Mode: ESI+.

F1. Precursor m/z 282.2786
282.2794:100[C18H36NO+ (precursor)] 247.2424:29[C18H31+] 265.2530:27[C18H33O+] 97.1011:12[C7H13+] 114.0915:9[C6H12NO+] 135.1170:9[C10H15+] 149.1325:9[C11H17+] 128.1071:8[C7H14NO+] 111.1168:8[C8H15+] 109.1012:7[C8H13+] 95.0854:7[C7H11+] 121.1012:6[C9H13+] 163.1482:6 142.1228:5[C8H16NO+] 111.0806:5[C7H11O+] 156.1384:5[C9H18NO+] 123.1169:5[C9H15+] 177.1640:5 100.0757:4[C5H10NO+] 139.1120:4[C9H15O+] 125.0960:4[C8H13O+] 191.1800:4 184.1694:4[C11H22NO+] 153.1277:4[C10H17O+] 151.1483:3[C11H19+] 170.1543:3[C10H20NO+] 137.1326:3[C10H17+] 226.2170:3[C14H28NO+] 165.1638:3[C12H21+] 97.0646:3[C6H9O+] 198.1856:3[C12H24NO+] 125.1325:3[C9H17+] 107.0854:2[C8H11+] 167.1430:2[C11H19O+] 212.2010:2[C13H26NO+] 240.2321:2[C15H30NO+]
Which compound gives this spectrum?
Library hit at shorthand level: FA 18:1 amide | C18H35NO | [M+H]+. Elutes at 845 s.

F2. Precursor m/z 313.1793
191.1070:100[C12H15O2+] 135.0807:24[C9H11O+] 163.1119:16[C11H15O+] 313.1796:12[C20H25O3+ (precursor)] 107.0492:4 163.0755:3 149.0601:3 295.1696:2
What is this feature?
Ion formula C20H25O3+; adduct and structure open. Confidence 1.00. Elutes at 830 s.

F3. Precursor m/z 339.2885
339.2896:100[C21H39O3+ (precursor)] 321.2790:12[C21H37O2+] 135.1168:7[C10H15+] 217.1233:7 321.1846:6 109.1010:6[C8H13+] 121.1013:6[C9H13+] 95.0852:5[C7H11+] 105.0333:5[C7H5O+] 97.1009:5[C7H13+] 265.2520:5[C18H33O+] 149.0960:5[C10H13O+] 128.9538:5 142.9389:4 205.1011:4 151.1488:4[C11H19+] 149.1329:4[C11H17+] 311.1430:4 123.1169:3[C9H15+] 149.0592:3 111.1169:2[C8H15+] 191.1799:2[C14H23+] 97.0649:2[C6H9O+] 303.2672:2[C21H35O+] 153.1277:2[C10H17O+] 139.1116:2[C9H15O+] 207.0840:2 103.8815:1 128.8398:1 147.1464:1
Identity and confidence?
Ion formula C21H39O3+; adduct and structure open. Confidence 0.99. Elutes at 842 s.

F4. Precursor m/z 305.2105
123.1170:100[C9H15+] 305.2105:33[C19H29O3+ (precursor)] 183.1384:21[C11H19O2+] 165.1277:21[C11H17O+] 121.1015:16[C9H13+] 149.0600:16[C9H9O2+] 99.0440:14[C5H7O2+] 111.1169:9[C8H15+] 137.1328:9[C10H17+] 147.1172:8[C11H15+] 287.1993:7[C19H27O2+] 127.0753:6[C7H11O2+] 109.1012:6[C8H13+] 149.0965:5[C10H13O+] 193.0134:5 179.0703:4[C10H11O3+] 164.9211:4 128.9533:4 95.0856:4 206.9774:3 107.0855:3 161.0593:3 113.0600:3 212.2395:2 203.1063:2 135.0811:2
Annotation?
Ion formula C19H29O3+; adduct and structure open. Confidence 0.98. Elutes at 917 s.

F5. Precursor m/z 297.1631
91.0540:100[C7H7+] 205.1014:62[C16H13+] 219.1171:49[C17H15+] 193.1015:48[C15H13+] 181.1014:30[C14H13+] 297.1633:17[C23H21+ (precursor)] 129.0700:14[C10H9+] 167.0858:13[C13H11+] 279.2318:12 251.2370:5 117.0700:3 105.0697:3 179.0858:2 141.0700:2
Which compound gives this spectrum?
Ion formula C23H21+; adduct and structure open. Confidence 0.94. Elutes at 882 s.

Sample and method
Species: Homo sapiens
Instrument: LTQ Orbitrap Velos
Preparation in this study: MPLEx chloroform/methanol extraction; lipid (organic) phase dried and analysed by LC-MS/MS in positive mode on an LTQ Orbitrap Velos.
Run details: method: lipidomics, positive mode; time: 0 hours; material: Calu-3 2B4 cells; treatment: mock infection
Title: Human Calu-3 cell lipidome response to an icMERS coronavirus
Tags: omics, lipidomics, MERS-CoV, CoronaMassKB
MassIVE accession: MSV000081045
